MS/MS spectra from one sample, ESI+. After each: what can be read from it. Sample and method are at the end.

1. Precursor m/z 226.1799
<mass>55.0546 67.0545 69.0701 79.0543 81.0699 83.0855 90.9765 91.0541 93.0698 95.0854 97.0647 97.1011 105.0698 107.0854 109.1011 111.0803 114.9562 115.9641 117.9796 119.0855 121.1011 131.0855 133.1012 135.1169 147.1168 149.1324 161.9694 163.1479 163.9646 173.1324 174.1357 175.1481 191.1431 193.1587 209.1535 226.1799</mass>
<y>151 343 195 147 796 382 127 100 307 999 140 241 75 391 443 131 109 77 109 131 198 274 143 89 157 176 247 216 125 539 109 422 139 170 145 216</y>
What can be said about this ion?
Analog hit: Brassylic acid | O=C(O)CCCCCCCCCCCC(=O)O | [M+H-H2O]+ | delta -0.9840 | +HN -O. 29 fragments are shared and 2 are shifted. That gives C13H24NO2+. The formula is firmer than the structure. It comes off at 340 s.
Assigned peaks: 226.1799 precursor | 209.1535 C13H21O2+ (NH3 lost) | 191.1431 C13H19O+ (H2O + NH3 lost) | 173.1324 C13H17+ (2 H2O + NH3 lost) | 163.1479 C12H19+ (CH5NO2 lost) | 149.1324 C11H17+ (C2H7NO2 lost) | 147.1168 C11H15+ (C2H9NO2 lost) | 135.1169 C10H15+ (C3H9NO2 lost) | 131.0855 C10H11+ (C3H13NO2 lost) | 121.1011 C9H13+ (C4H11NO2 lost) | 119.0855 C9H11+ (C4H13NO2 lost) | 111.0803 C7H11O+ (C6H13NO lost) | 109.1011 C8H13+ (C5H11NO2 lost) | 107.0854 C8H11+ (C5H13NO2 lost) | 105.0698 C8H9+ (C5H15NO2 lost) | 97.1011 C7H13+ (C6H11NO2 lost) | 97.0647 C6H9O+ (C7H15NO lost) | 95.0854 C7H11+ (C6H13NO2 lost) | 93.0698 C7H9+ (C6H15NO2 lost) | 91.0541 C7H7+ (C6H17NO2 lost) | 83.0855 C6H11+ (C7H13NO2 lost) | 81.0699 C6H9+ (C7H15NO2 lost) | 79.0543 C6H7+ (C7H17NO2 lost)

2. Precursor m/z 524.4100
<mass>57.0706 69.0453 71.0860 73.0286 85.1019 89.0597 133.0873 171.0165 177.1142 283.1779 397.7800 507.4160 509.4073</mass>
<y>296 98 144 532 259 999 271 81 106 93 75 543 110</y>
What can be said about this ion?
Composition C27H58NO8+; not identified further. Likely class: Carboxylic acids and derivatives. (p = 0.99). It comes off at 345 s.
Assigned peaks: 85.1019 C6H13+ | 73.0286 C3H5O2+ | 71.0860 C5H11+ | 57.0706 C4H9+

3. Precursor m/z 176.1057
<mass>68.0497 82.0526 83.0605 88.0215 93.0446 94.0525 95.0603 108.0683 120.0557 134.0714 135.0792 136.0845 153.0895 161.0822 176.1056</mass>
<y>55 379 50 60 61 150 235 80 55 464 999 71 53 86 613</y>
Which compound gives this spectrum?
Composition C9H15NNaO+; not identified further. Another ion of the same compound would help confirm this. (p = 0.90). It comes off at 384 s.
Assigned peaks: 176.1056 precursor | 68.0497 C4H6N+ (C5H9NaO lost)

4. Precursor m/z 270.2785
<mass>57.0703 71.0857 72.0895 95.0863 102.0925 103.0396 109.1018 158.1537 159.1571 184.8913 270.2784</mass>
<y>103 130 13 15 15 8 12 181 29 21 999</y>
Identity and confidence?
Likely formula C17H35NO ([M+H]+, ion C17H36NO+). (p = 0.94). It comes off at 338 s.
Structure candidates for C17H35NO [M+H]+, most likely first: N,N-bis(2-ethylhexyl)formamide, CCCCC(CC)CN(C=O)CC(CC)CCCC (0.28) | N,N-dioctylformamide, CCCCCCCCN(C=O)CCCCCCCC (0.06) | N-octylnonanamide, CCCCCCCCNC(=O)CCCCCCCC (0.04) | not listed (0.62)
Assigned peaks: 270.2784 precursor | 158.1537 C9H20NO+ (C8H16 lost) | 109.1018 C8H13+ (C9H23NO lost) | 102.0925 C5H12NO+ (C12H24 lost) | 95.0863 C7H11+ (C10H25NO lost) | 71.0857 C5H11+ (C12H25NO lost) | 57.0703 C4H9+

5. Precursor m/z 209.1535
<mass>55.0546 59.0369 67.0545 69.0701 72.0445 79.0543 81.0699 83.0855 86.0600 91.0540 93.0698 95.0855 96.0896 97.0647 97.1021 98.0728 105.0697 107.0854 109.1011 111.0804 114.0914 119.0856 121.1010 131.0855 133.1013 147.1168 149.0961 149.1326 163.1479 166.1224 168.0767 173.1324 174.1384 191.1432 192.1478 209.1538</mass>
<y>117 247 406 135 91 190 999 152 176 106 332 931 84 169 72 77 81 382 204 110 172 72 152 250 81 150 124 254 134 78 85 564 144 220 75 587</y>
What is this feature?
Composition C13H21O2+; not identified further. (p = 1.00). It comes off at 341 s.
Assigned peaks: 209.1538 precursor | 191.1432 C13H19O+ (H2O lost) | 173.1324 C13H17+ (2 H2O lost) | 163.1479 C12H19+ (CH2O2 lost) | 149.1326 C11H17+ (C2H4O2 lost) | 149.0961 C10H13O+ (C3H8O lost) | 147.1168 C11H15+ (C2H6O2 lost) | 133.1013 C10H13+ (C3H8O2 lost) | 131.0855 C10H11+ (C3H10O2 lost) | 121.1010 C9H13+ (C4H8O2 lost) | 119.0856 C9H11+ (C4H10O2 lost) | 111.0804 C7H11O+ (C6H10O lost) | 109.1011 C8H13+ (C5H8O2 lost) | 107.0854 C8H11+ (C5H10O2 lost) | 105.0697 C8H9+ (C5H12O2 lost) | 97.1021 C7H13+ (C6H8O2 lost) | 97.0647 C6H9O+ (C7H12O lost) | 95.0855 C7H11+ (C6H10O2 lost) | 93.0698 C7H9+ (C6H12O2 lost) | 91.0540 C7H7+ (C6H14O2 lost) | 83.0855 C6H11+ (C7H10O2 lost) | 81.0699 C6H9+ (C7H12O2 lost) | 79.0543 C6H7+ (C7H14O2 lost) | 69.0701 C5H9+ (C8H12O2 lost) | 67.0545 C5H7+ (C8H14O2 lost) | 55.0546 C4H7+ (C9H14O2 lost)

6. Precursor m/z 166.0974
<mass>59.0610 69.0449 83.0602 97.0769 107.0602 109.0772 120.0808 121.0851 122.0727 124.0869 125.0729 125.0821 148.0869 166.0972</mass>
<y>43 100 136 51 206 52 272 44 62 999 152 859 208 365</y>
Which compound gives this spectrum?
Likely formula C8H11N3O ([M+H]+, ion C8H12N3O+). (p = 0.87). It comes off at 365 s.
Structure candidates for C8H11N3O [M+H]+, most likely first: N-(2,5-dimethylpyrimidin-4-yl)acetamide, CC(=O)Nc1nc(C)ncc1C (in silico) (0.09) | CC(=O)Nc1cnc(C)nc1C (in silico) (0.04) | CC(=O)Nc1nc(C)cnc1C (in silico) (0.04) | not listed (0.83)
Assigned peaks: 166.0972 precursor | 148.0869 C8H10N3+ (H2O lost) | 124.0869 C6H10N3+ (C2H2O lost) | 109.0772 C6H9N2+ (C2H3NO lost) | 107.0602 C6H7N2+ (C2H5NO lost) | 97.0769 C5H9N2+ (C3H3NO lost) | 83.0602 C4H7N2+ (C4H5NO lost) | 69.0449 C3H5N2+ (C5H7NO lost) | 59.0610 C2H7N2+ (C6H5NO lost)

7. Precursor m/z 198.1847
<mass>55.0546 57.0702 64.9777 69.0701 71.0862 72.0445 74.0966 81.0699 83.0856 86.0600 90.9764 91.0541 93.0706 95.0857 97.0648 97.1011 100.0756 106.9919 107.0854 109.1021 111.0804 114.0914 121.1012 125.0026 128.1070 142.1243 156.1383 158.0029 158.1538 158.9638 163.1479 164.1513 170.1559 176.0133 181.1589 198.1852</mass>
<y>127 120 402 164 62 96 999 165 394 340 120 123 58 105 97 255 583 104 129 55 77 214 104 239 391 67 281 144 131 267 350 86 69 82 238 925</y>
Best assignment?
Composition C12H24NO+; not identified further. (p = 1.00). It comes off at 339 s.
Assigned peaks: 198.1852 precursor | 181.1589 C12H21O+ (NH3 lost) | 163.1479 C12H19+ (H2O + NH3 lost) | 158.1538 C9H20NO+ (C3H4 lost) | 156.1383 C9H18NO+ (C3H6 lost) | 128.1070 C7H14NO+ (C5H10 lost) | 121.1012 C9H13+ (C3H11NO lost) | 114.0914 C6H12NO+ (C6H12 lost) | 111.0804 C7H11O+ (C5H13N lost) | 109.1021 C8H13+ (C4H11NO lost) | 107.0854 C8H11+ (C4H13NO lost) | 100.0756 C5H10NO+ (C7H14 lost) | 97.1011 C7H13+ (C5H11NO lost) | 97.0648 C6H9O+ (C6H15N lost) | 95.0857 C7H11+ (C5H13NO lost) | 93.0706 C7H9+ (C5H15NO lost) | 91.0541 C7H7+ (C5H17NO lost) | 86.0600 C4H8NO+ (C8H16 lost) | 83.0856 C6H11+ (C6H13NO lost) | 81.0699 C6H9+ (C6H15NO lost) | 74.0966 C4H12N+ (C8H12O lost) | 72.0445 C3H6NO+ (C9H18 lost) | 71.0862 C5H11+ (C7H13NO lost) | 69.0701 C5H9+ (C7H15NO lost) | 57.0702 C4H9+ (C8H15NO lost) | 55.0546 C4H7+ (C8H17NO lost)

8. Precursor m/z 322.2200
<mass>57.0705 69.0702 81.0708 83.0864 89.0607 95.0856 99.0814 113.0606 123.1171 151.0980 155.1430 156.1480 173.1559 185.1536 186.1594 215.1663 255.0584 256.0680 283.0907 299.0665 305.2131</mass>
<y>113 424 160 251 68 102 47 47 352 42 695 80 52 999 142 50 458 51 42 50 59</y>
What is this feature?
Likely formula C15H28O6 ([M+NH4]+, ion C15H32NO6+). (p = 0.96). It comes off at 390 s.
Structure candidates for C15H28O6 [M+NH4]+, most likely first: 9-(acetyloxymethoxy)nonoxymethyl acetate, CC(=O)OCOCCCCCCCCCOCOC(C)=O (0.24) | not listed (0.76)
Assigned peaks: 185.1536 C11H21O2+ (C4H11NO4 lost) | 155.1430 C10H19O+ (C5H13NO5 lost) | 151.0980 C6H15O4+ (C9H17NO2 lost) | 123.1171 C9H15+ (C6H17NO6 lost) | 113.0606 C6H9O2+ | 99.0814 C6H11O+ | 95.0856 C7H11+ | 89.0607 C4H9O2+ | 83.0864 C6H11+ | 81.0708 C6H9+ | 69.0702 C5H9+ | 57.0705 C4H9+

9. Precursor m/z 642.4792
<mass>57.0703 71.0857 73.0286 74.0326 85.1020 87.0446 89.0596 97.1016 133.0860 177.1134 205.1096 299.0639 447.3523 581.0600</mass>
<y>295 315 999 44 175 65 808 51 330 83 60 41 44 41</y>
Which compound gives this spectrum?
Likely formula C32H64O11 ([M+NH4]+, ion C32H68NO11+). (p = 0.97). It comes off at 338 s.
Structure candidates for C32H64O11 [M+NH4]+, most likely first: CCCCCCCCCCCCCOCCOCCOCCOCCOCCOCCOCCOCCOCCOC=O (in silico) (0.15) | CCCCCCCCCCCCCOCCOCCOCCOCCOCCOCCOCCOCCOCCC(=O)O (0.05) | not listed (0.80)
Assigned peaks: 177.1134 C8H17O4+ | 133.0860 C6H13O3+ | 97.1016 C7H13+ | 89.0596 C4H9O2+ | 87.0446 C4H7O2+ | 85.1020 C6H13+ | 73.0286 C3H5O2+ | 71.0857 C5H11+ | 57.0703 C4H9+

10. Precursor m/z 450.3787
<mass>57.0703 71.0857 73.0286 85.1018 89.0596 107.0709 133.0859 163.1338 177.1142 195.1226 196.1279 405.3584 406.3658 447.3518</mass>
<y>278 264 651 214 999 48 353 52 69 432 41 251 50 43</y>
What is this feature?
Likely formula C24H48O6 ([M+NH4]+, ion C24H52NO6+). Likely class: Carboxylic acids and derivatives. (p = 0.98). It comes off at 350 s.
Structure candidates for C24H48O6 [M+NH4]+, most likely first: CCCCCCCCCCCCCCCOCCOCCOCCOCCOC=O (in silico) (0.20) | not listed (0.80)
Assigned peaks: 405.3584 C23H49O5+ (CH3NO lost) | 195.1226 C8H19O5+ | 163.1338 C8H19O3+ | 107.0709 C4H11O3+ | 85.1018 C6H13+ | 73.0286 C3H5O2+ | 71.0857 C5H11+ | 57.0703 C4H9+

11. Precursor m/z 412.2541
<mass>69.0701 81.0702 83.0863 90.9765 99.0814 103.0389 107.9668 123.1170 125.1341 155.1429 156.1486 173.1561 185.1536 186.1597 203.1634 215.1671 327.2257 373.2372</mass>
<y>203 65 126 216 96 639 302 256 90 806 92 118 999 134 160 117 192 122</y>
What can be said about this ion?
Likely formula C18H34O9 ([M+NH4]+, ion C18H38NO9+). (p = 0.92). It comes off at 382 s.
Assigned peaks: 203.1634 C11H23O3+ | 185.1536 C11H21O2+ | 155.1429 C10H19O+ | 123.1170 C9H15+ | 103.0389 C4H7O3+ | 99.0814 C6H11O+ | 83.0863 C6H11+ | 81.0702 C6H9+ | 69.0701 C5H9+

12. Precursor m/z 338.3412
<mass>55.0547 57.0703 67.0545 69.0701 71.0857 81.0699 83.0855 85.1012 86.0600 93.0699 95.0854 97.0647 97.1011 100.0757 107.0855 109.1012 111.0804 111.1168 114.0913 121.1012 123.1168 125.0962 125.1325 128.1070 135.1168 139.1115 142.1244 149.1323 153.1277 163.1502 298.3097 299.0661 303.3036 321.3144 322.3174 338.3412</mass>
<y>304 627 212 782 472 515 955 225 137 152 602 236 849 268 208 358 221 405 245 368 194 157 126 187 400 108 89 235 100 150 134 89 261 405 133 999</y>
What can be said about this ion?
Composition C22H44NO+; not identified further. (p = 1.00). It comes off at 341 s.
Assigned peaks: 338.3412 precursor | 321.3144 C22H41O+ (NH3 lost) | 303.3036 C22H39+ (H2O + NH3 lost) | 298.3097 C19H40NO+ (C3H4 lost) | 153.1277 C10H17O+ (C12H27N lost) | 149.1323 C11H17+ (C11H27NO lost) | 139.1115 C9H15O+ (C13H29N lost) | 135.1168 C10H15+ | 128.1070 C7H14NO+ | 125.1325 C9H17+ | 125.0962 C8H13O+ | 123.1168 C9H15+ | 121.1012 C9H13+ | 114.0913 C6H12NO+ | 111.1168 C8H15+ | 111.0804 C7H11O+ | 109.1012 C8H13+ | 107.0855 C8H11+ | 100.0757 C5H10NO+ | 97.1011 C7H13+ | 97.0647 C6H9O+ | 95.0854 C7H11+ | 93.0699 C7H9+ | 86.0600 C4H8NO+ | 85.1012 C6H13+ | 83.0855 C6H11+ | 81.0699 C6H9+ | 71.0857 C5H11+ | 69.0701 C5H9+ | 67.0545 C5H7+ | 57.0703 C4H9+ | 55.0547 C4H7+

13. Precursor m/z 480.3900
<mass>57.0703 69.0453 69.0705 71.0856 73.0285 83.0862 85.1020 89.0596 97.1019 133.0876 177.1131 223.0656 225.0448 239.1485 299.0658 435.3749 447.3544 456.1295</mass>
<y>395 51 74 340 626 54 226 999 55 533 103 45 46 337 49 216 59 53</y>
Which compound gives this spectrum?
Composition C25H54NO7+; not identified further. (p = 0.96). It comes off at 345 s.
Assigned peaks: 239.1485 C10H23O6+ | 97.1019 C7H13+ | 85.1020 C6H13+ | 83.0862 C6H11+ | 73.0285 C3H5O2+ | 71.0856 C5H11+ | 69.0705 C5H9+ | 57.0703 C4H9+

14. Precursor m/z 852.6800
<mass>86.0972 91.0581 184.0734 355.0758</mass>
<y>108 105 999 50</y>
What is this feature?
ether phosphatidylcholine; PC O-42:4; C50H94NO7P; [M+H]+. Only the total of carbons and double bonds is known. It comes off at 343 s.
Assigned peaks: 184.0734 C5H15NO4P+ | 86.0972 C5H12N+

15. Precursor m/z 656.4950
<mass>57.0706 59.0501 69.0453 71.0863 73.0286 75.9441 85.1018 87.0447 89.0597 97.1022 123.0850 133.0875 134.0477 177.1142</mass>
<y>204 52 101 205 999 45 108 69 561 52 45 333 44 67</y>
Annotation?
Composition C33H70NO11+; not identified further. (p = 0.97). It comes off at 343 s.
Assigned peaks: 97.1022 C7H13+ | 89.0597 C4H9O2+ | 87.0447 C4H7O2+ | 85.1018 C6H13+ | 73.0286 C3H5O2+ | 71.0863 C5H11+ | 59.0501 C3H7O+ | 57.0706 C4H9+

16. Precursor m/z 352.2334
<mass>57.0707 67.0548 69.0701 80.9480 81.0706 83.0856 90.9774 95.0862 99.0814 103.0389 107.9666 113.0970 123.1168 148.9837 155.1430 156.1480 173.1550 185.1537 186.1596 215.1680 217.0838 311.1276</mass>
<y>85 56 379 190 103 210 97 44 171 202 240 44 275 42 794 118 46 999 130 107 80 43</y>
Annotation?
Likely formula C16H30O7 ([M+NH4]+, ion C16H34NO7+). (p = 0.94). It comes off at 383 s.
Assigned peaks: 185.1537 C11H21O2+ (C5H13NO5 lost) | 173.1550 C10H21O2+ (C6H13NO5 lost) | 155.1430 C10H19O+ (C6H15NO6 lost) | 123.1168 C9H15+ | 113.0970 C7H13O+ | 103.0389 C4H7O3+ | 99.0814 C6H11O+ | 95.0862 C7H11+ | 83.0856 C6H11+ | 81.0706 C6H9+ | 69.0701 C5H9+ | 67.0548 C5H7+ | 57.0707 C4H9+

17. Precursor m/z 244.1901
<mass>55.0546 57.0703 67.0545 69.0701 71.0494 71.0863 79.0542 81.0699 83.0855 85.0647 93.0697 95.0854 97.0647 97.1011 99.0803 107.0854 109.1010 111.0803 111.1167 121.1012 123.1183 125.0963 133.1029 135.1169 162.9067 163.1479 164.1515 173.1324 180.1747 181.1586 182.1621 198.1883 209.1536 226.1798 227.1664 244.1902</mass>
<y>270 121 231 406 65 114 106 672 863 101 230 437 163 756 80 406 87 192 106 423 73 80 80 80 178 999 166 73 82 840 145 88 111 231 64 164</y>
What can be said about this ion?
Level 3: related to the [M+H]+ ion of Brassylic acid, O=C(O)CCCCCCCCCCCC(=O)O, with +HN -O (-0.9840 Da). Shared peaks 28, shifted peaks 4. Formula C13H25NO3, [M+H]+. Reads as O replaced by NH (such as acid to amide). Treat the relationship as a lead only. It comes off at 341 s.
Assigned peaks: 244.1902 precursor | 226.1798 C13H24NO2+ (H2O lost) | 209.1536 C13H21O2+ (H2O + NH3 lost) | 181.1586 C12H21O+ (CH5NO2 lost) | 180.1747 C12H22N+ (CH2O2 + H2O lost) | 173.1324 C13H17+ (H9NO3 lost) | 163.1479 C12H19+ (CH7NO3 lost) | 135.1169 C10H15+ (C3H11NO3 lost) | 125.0963 C8H13O+ (C5H13NO2 lost) | 123.1183 C9H15+ (C4H11NO3 lost) | 121.1012 C9H13+ (C4H13NO3 lost) | 111.0803 C7H11O+ (C6H15NO2 lost) | 109.1010 C8H13+ (C5H13NO3 lost) | 107.0854 C8H11+ (C5H15NO3 lost) | 97.1011 C7H13+ (C6H13NO3 lost) | 97.0647 C6H9O+ (C7H17NO2 lost) | 95.0854 C7H11+ (C6H15NO3 lost) | 93.0697 C7H9+ (C6H17NO3 lost) | 85.0647 C5H9O+ (C8H17NO2 lost) | 83.0855 C6H11+ (C7H15NO3 lost) | 81.0699 C6H9+ (C7H17NO3 lost) | 79.0542 C6H7+ (C7H19NO3 lost) | 71.0863 C5H11+ (C8H15NO3 lost) | 71.0494 C4H7O+ (C9H19NO2 lost) | 69.0701 C5H9+ (C8H17NO3 lost) | 67.0545 C5H7+ (C8H19NO3 lost) | 57.0703 C4H9+ (C9H17NO3 lost) | 55.0546 C4H7+ (C9H19NO3 lost)

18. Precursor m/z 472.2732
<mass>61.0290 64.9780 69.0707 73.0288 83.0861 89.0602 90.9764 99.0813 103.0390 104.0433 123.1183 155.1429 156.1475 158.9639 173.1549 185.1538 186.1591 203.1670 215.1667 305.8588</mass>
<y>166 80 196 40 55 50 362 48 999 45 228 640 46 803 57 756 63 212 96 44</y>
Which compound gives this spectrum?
Composition C20H42NO11+; not identified further. (p = 0.95). It comes off at 381 s.
Assigned peaks: 185.1538 C11H21O2+ | 173.1549 C10H21O2+ | 155.1429 C10H19O+ | 123.1183 C9H15+ | 103.0390 C4H7O3+ | 99.0813 C6H11O+ | 89.0602 C4H9O2+ | 83.0861 C6H11+ | 73.0288 C3H5O2+ | 69.0707 C5H9+ | 61.0290 C2H5O2+

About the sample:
Acquired on: Q Exactive
Study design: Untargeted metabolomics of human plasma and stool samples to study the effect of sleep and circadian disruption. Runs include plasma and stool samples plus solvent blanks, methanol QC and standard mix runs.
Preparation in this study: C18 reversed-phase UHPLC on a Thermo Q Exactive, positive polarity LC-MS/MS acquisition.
Run type: pooled QC
Method: C18 RP-UHPLC, positive mode, Q Exactive
Study: ONR HumanStudy
Accession: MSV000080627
